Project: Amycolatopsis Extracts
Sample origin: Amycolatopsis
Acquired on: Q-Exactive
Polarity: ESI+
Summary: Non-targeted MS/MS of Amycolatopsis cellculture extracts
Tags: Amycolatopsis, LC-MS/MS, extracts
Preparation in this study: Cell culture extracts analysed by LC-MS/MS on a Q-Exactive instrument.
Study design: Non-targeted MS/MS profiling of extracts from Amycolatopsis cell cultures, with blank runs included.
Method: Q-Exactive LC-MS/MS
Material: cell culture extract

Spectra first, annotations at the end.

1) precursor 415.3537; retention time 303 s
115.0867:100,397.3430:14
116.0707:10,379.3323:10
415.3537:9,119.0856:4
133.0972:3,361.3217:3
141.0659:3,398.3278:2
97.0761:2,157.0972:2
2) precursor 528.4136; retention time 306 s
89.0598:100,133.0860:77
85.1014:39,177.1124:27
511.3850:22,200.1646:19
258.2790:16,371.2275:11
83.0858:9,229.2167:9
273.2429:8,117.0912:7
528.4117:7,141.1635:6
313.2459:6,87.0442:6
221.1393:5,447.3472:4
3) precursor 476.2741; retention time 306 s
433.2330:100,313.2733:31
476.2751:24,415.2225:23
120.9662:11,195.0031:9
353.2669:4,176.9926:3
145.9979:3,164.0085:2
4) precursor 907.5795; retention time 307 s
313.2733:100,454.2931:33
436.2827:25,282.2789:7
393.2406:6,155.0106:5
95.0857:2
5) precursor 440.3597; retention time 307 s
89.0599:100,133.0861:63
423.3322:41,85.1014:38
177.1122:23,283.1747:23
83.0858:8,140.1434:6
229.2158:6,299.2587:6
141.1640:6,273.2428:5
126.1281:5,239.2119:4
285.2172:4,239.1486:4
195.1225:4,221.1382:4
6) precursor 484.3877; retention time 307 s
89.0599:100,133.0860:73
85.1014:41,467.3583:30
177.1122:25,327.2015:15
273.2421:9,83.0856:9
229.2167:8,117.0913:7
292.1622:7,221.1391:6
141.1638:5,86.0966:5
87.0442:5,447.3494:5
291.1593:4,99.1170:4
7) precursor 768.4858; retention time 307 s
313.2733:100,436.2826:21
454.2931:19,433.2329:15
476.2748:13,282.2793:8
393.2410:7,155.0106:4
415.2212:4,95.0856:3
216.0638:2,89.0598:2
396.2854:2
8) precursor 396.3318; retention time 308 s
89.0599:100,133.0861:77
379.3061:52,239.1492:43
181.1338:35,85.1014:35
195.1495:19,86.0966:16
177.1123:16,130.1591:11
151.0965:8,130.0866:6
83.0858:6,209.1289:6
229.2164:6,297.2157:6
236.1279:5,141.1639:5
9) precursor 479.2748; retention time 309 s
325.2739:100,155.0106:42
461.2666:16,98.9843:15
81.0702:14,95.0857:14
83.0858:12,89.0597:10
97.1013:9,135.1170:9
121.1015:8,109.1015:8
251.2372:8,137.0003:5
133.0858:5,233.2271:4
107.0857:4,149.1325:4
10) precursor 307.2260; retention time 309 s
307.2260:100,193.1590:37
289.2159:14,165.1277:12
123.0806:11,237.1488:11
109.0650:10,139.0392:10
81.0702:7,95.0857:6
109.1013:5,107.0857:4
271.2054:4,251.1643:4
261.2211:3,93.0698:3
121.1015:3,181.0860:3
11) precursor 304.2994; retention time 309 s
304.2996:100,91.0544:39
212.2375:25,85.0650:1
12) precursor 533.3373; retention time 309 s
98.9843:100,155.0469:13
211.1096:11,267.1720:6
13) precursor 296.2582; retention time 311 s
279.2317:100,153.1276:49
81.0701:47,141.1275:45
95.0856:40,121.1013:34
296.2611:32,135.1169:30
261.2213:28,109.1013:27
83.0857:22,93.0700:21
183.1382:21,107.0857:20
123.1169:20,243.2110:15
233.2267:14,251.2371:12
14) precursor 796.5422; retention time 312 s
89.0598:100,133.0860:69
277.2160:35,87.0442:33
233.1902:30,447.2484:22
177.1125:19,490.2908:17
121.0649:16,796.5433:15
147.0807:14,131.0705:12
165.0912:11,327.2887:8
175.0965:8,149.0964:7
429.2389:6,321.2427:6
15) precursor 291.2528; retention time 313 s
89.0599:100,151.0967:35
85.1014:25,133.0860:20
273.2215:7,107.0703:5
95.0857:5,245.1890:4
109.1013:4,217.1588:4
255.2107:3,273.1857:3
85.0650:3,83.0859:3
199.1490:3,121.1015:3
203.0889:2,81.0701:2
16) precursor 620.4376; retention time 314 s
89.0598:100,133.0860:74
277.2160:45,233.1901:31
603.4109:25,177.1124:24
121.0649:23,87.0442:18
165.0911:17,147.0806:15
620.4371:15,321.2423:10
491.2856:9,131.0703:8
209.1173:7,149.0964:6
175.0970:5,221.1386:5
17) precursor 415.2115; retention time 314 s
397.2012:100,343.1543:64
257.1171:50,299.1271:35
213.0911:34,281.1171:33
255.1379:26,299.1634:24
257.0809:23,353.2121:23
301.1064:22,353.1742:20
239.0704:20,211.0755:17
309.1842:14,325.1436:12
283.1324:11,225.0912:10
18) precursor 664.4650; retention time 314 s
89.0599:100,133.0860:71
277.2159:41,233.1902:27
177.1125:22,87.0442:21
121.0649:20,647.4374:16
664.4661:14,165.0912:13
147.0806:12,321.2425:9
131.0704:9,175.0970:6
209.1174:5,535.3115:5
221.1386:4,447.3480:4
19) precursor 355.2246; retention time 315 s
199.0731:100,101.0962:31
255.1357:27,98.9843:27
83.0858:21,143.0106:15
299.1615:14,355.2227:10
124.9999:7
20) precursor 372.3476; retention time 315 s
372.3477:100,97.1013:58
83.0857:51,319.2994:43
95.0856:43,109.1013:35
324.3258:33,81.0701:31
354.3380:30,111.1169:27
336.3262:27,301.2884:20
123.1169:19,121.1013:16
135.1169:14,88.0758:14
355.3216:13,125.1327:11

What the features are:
1 (415.3537): Ion C23H47N2O4+, likely [M+H]+ of C23H46N2O4; structure open.
Peak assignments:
  115.0867 C5H11N2O+
  116.0707 C5H10NO2+
  379.3323 C23H43N2O2+
  397.3430 C23H45N2O3+
  415.3537 C23H47N2O4+ precursor
Structure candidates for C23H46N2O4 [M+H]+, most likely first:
  20% 3-hydroxyoctadecanoyl ornithine, CCCCCCCCCCCCCCCC(O)CC(=O)NC(CCCN)C(=O)O
  80% not listed
2 (528.4136): Ion C26H58NO9+, likely [M+NH4]+ of C26H54O9; structure open. Likely class: Organooxygen compounds.
Peak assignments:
  83.0858 C6H11+
  85.1014 C6H13+
  87.0442 C4H7O2+
  89.0598 C4H9O2+
  117.0912 C6H13O2+
  133.0860 C6H13O3+
  141.1635 C10H21+
  177.1124 C8H17O4+
  200.1646 C11H22NO2+
  221.1393 C10H21O5+
  229.2167 C14H29O2+
  258.2790 C16H36NO+
  273.2429 C16H33O3+
  371.2275 C16H35O9+
  511.3850 C26H55O9+
  528.4117 C26H58NO9+ precursor
Structure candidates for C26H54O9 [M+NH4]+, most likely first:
  46% CCCCCCCCCCOCCOCCOCCOCCOCCOCCOCCOCCO
  5% CC(C)CCCCCCCOCCOCCOCCOCCOCCOCCOCCOCCO
  49% not listed
3 (476.2741): [M+Na]+ of LPE 16:0, C21H44NO7P; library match, given at the level the spectrum supports.
Peak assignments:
  145.9979 C2H6NNaO3P+
  164.0085 C2H8NNaO4P+
  176.9926 C3H7NaO5P+
  195.0031 C3H9NaO6P+
  313.2733 C19H37O3+
  353.2669 C19H38NaO4+
  415.2225 C19H37NaO6P+
  433.2330 C19H39NaO7P+
  476.2751 C21H44NNaO7P+ precursor
4 (907.5795): Composition C42H89N2O14P2+; not identified further. Likely class: Glycerophospholipids.
Peak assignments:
  155.0106 C3H8O5P+
  282.2789 C18H36NO+
  313.2733 C19H37O3+
5 (440.3597): Ion C22H50NO7+, likely [M+NH4]+ of C22H46O7; structure open.
Peak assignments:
  83.0858 C6H11+
  85.1014 C6H13+
  89.0599 C4H9O2+
  133.0861 C6H13O3+
  141.1640 C10H21+
  177.1122 C8H17O4+
  229.2158 C14H29O2+
  283.1747 C12H27O7+
  423.3322 C22H47O7+
Structure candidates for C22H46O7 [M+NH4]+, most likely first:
  45% CCCCCCCCCCOCCOCCOCCOCCOCCOCCO
  6% CC(C)CCCCCCCOCCOCCOCCOCCOCCOCCO
  49% not listed
6 (484.3877): Ion C24H54NO8+, likely [M+NH4]+ of C24H50O8; structure open. Likely class: Organooxygen compounds.
Peak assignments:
  83.0856 C6H11+
  85.1014 C6H13+
  87.0442 C4H7O2+
  89.0599 C4H9O2+
  99.1170 C7H15+
  117.0913 C6H13O2+
  133.0860 C6H13O3+
  141.1638 C10H21+
  177.1122 C8H17O4+
  221.1391 C10H21O5+
  229.2167 C14H29O2+
  327.2015 C14H31O8+
  467.3583 C24H51O8+
Structure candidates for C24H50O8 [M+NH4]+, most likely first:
  50% CCCCCCCCCCOCCOCCOCCOCCOCCOCCOCCO
  50% not listed
7 (768.4858): Unknown.
8 (396.3318): Ion C20H46NO6+, likely [M+NH4]+ of C20H42O6; structure open.
Peak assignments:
  83.0858 C6H11+
  85.1014 C6H13+
  89.0599 C4H9O2+
  133.0861 C6H13O3+
  141.1639 C10H21+
  151.0965 C6H15O4+
  177.1123 C8H17O4+
  239.1492 C10H23O6+
  379.3061 C20H43O6+
Structure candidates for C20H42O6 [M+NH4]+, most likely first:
  52% 2-[2-[2-[2-(2-decoxyethoxy)ethoxy]ethoxy]ethoxy]ethanol, CCCCCCCCCCOCCOCCOCCOCCOCCO
  6% CCCCC(C)CCCCOCCOCCOCCOCCOCCO
  5% CCCCCCC(C)CCOCCOCCOCCOCCOCCO
  4% CC(C)CCCCCCCOCCOCCOCCOCCOCCO
  4% CCCCCC(C)CCCOCCOCCOCCOCCOCCO
  29% not listed
9 (479.2748): Composition C23H44O8P+; not identified further.
Peak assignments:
  81.0702 C6H9+
  83.0858 C6H11+
  89.0597 C4H9O2+
  95.0857 C7H11+
  97.1013 C7H13+
  98.9843 H4O4P+
  109.1015 C8H13+
  121.1015 C9H13+
  133.0858 C6H13O3+
  135.1170 C10H15+
  137.0003 C3H6O4P+
  155.0106 C3H8O5P+
  233.2271 C17H29+
  251.2372 C17H31O+
  325.2739 C20H37O3+
  461.2666 C23H42O7P+
10 (307.2260): Composition C19H31O3+; not identified further.
Peak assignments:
  81.0702 C6H9+
  93.0698 C7H9+
  95.0857 C7H11+
  107.0857 C8H11+
  109.0650 C7H9O+
  109.1013 C8H13+
  121.1015 C9H13+
  123.0806 C8H11O+
  139.0392 C7H7O3+
  165.1277 C11H17O+
  181.0860 C10H13O3+
  193.1590 C13H21O+
  237.1488 C14H21O3+
  251.1643 C15H23O3+
  261.2211 C18H29O+
  271.2054 C19H27O+
  289.2159 C19H29O2+
  307.2260 C19H31O3+ precursor
11 (304.2994): Composition C21H38N+; not identified further.
Peak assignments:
  91.0544 C7H7+
  212.2375 C14H30N+
  304.2996 C21H38N+ precursor
12 (533.3373): Composition C24H55O8P2+; not identified further.
Peak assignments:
  98.9843 H4O4P+
  155.0469 C4H12O4P+
  211.1096 C8H20O4P+
  267.1720 C12H28O4P+
Structure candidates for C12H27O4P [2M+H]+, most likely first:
  30% Tributyl phosphate, CCCCOP(=O)(OCCCC)OCCCC
  9% Triisobutyl phosphate, CC(C)COP(=O)(OCC(C)C)OCC(C)C
  61% not listed
13 (296.2582): Composition C18H34NO2+; not identified further.
Peak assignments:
  81.0701 C6H9+
  83.0857 C6H11+
  93.0700 C7H9+
  95.0856 C7H11+
  107.0857 C8H11+
  109.1013 C8H13+
  121.1013 C9H13+
  123.1169 C9H15+
  135.1169 C10H15+
  141.1275 C9H17O+
  153.1276 C10H17O+
  183.1382 C11H19O2+
  233.2267 C17H29+
  243.2110 C18H27+
  251.2371 C17H31O+
  261.2213 C18H29O+
  279.2317 C18H31O2+
  296.2611 C18H34NO2+ precursor
14 (796.5422): Composition C40H78NO14+; not identified further.
Peak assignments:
  87.0442 C4H7O2+
  89.0598 C4H9O2+
  121.0649 C8H9O+
  131.0705 C6H11O3+
  133.0860 C6H13O3+
  147.0807 C10H11O+
  149.0964 C10H13O+
  165.0912 C10H13O2+
  175.0965 C8H15O4+
  177.1125 C8H17O4+
  233.1902 C16H25O+
  277.2160 C18H29O2+
  321.2427 C20H33O3+
  327.2887 C20H39O3+
  447.2484 C21H37NO9+•
  796.5433 C40H78NO14+ precursor
15 (291.2528): Ion C16H35O4+, likely [M+H]+ of C16H34O4; structure open. Likely class: Organooxygen compounds.
Peak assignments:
  85.1014 C6H13+
  95.0857 C7H11+
  107.0703 C4H11O3+
  109.1013 C8H13+
  151.0967 C6H15O4+
Structure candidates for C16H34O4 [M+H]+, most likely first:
  30% 2-[2-(2-decoxyethoxy)ethoxy]ethanol, CCCCCCCCCCOCCOCCOCCO
  16% 2-[2-[2-(8-methylnonoxy)ethoxy]ethoxy]ethanol, CC(C)CCCCCCCOCCOCCOCCO
  6% 2-[2-[2-(7-methylnonoxy)ethoxy]ethoxy]ethanol, CCC(C)CCCCCCOCCOCCOCCO
  6% 2-[2-[2-(3-methylnonoxy)ethoxy]ethoxy]ethanol, CCCCCCC(C)CCOCCOCCOCCO
  42% not listed
16 (620.4376): Level 3: related to the [M+NH4]+ ion of Nonoxynol-9, CCCCCCCCCc1ccc(OCCOCCOCCOCCOCCOCCOCCOCCOCCO)cc1, with -CH2 (-14.0157 Da). Formula C32H58O10, [M+NH4]+. Most simply one CH2 fewer (demethylated form or lower homolog), position undetermined. The formula is firmer than the structure.
Peak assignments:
  87.0442 C4H7O2+
  89.0598 C4H9O2+
  121.0649 C8H9O+
  131.0703 C6H11O3+
  133.0860 C6H13O3+
  147.0806 C10H11O+
  149.0964 C10H13O+
  165.0911 C10H13O2+
  175.0970 C8H15O4+
  177.1124 C8H17O4+
  209.1173 C12H17O3+
  221.1386 C10H21O5+
  233.1901 C16H25O+
  277.2160 C18H29O2+
  321.2423 C20H33O3+
  491.2856 C24H43O10+
  603.4109 C32H59O10+
  620.4371 C32H62NO10+ precursor
17 (415.2115): Composition C24H31O6+; not identified further.
Peak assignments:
  211.0755 C14H11O2+
  213.0911 C14H13O2+
  225.0912 C15H13O2+
  239.0704 C15H11O3+
  255.1379 C17H19O2+
  257.0809 C15H13O4+
  257.1171 C16H17O3+
  281.1171 C18H17O3+
  283.1324 C18H19O3+
  299.1271 C18H19O4+
  299.1634 C19H23O3+
  301.1064 C17H17O5+
  309.1842 C21H25O2+
  325.1436 C20H21O4+
  343.1543 C20H23O5+
  353.1742 C22H25O4+
  353.2121 C23H29O3+
  397.2012 C24H29O5+
18 (664.4650): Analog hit: Nonoxynol-9 | CCCCCCCCCc1ccc(OCCOCCOCCOCCOCCOCCOCCOCCOCCO)cc1 | [M+NH4]+ | delta +30.0106 | +CH2O. Likely C34H62O11, observed as [M+NH4]+. The scaffold is a hypothesis.
Peak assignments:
  87.0442 C4H7O2+
  89.0599 C4H9O2+
  121.0649 C8H9O+
  131.0704 C6H11O3+
  133.0860 C6H13O3+
  147.0806 C10H11O+
  165.0912 C10H13O2+
  175.0970 C8H15O4+
  177.1125 C8H17O4+
  209.1174 C12H17O3+
  221.1386 C10H21O5+
  277.2159 C18H29O2+
  321.2425 C20H33O3+
  647.4374 C34H63O11+
  664.4661 C34H66NO11+ precursor
19 (355.2246): Ion C16H36O6P+, likely [M+H]+ of C16H35O6P; structure open. Likely class: Organic phosphoric acids and derivatives.
Peak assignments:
  83.0858 C6H11+
  98.9843 H4O4P+
  101.0962 C6H13O+
  124.9999 C2H6O4P+
  143.0106 C2H8O5P+
  199.0731 C6H16O5P+
  255.1357 C10H24O5P+
  299.1615 C12H28O6P+
  355.2227 C16H36O6P+ precursor
Structure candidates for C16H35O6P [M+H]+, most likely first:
  22% CCCCOCCOP(=O)(OCCCC)OCCOCCCC (in silico)
  78% not listed
20 (372.3476): Composition C22H46NO3+; not identified further.
Peak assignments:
  81.0701 C6H9+
  83.0857 C6H11+
  88.0758 C4H10NO+
  95.0856 C7H11+
  97.1013 C7H13+
  109.1013 C8H13+
  111.1169 C8H15+
  121.1013 C9H13+
  123.1169 C9H15+
  125.1327 C9H17+
  135.1169 C10H15+
  301.2884 C22H37+
  319.2994 C22H39O+
  324.3258 C21H42NO+
  336.3262 C22H42NO+
  354.3380 C22H44NO2+
  355.3216 C22H43O3+
  372.3477 C22H46NO3+ precursor
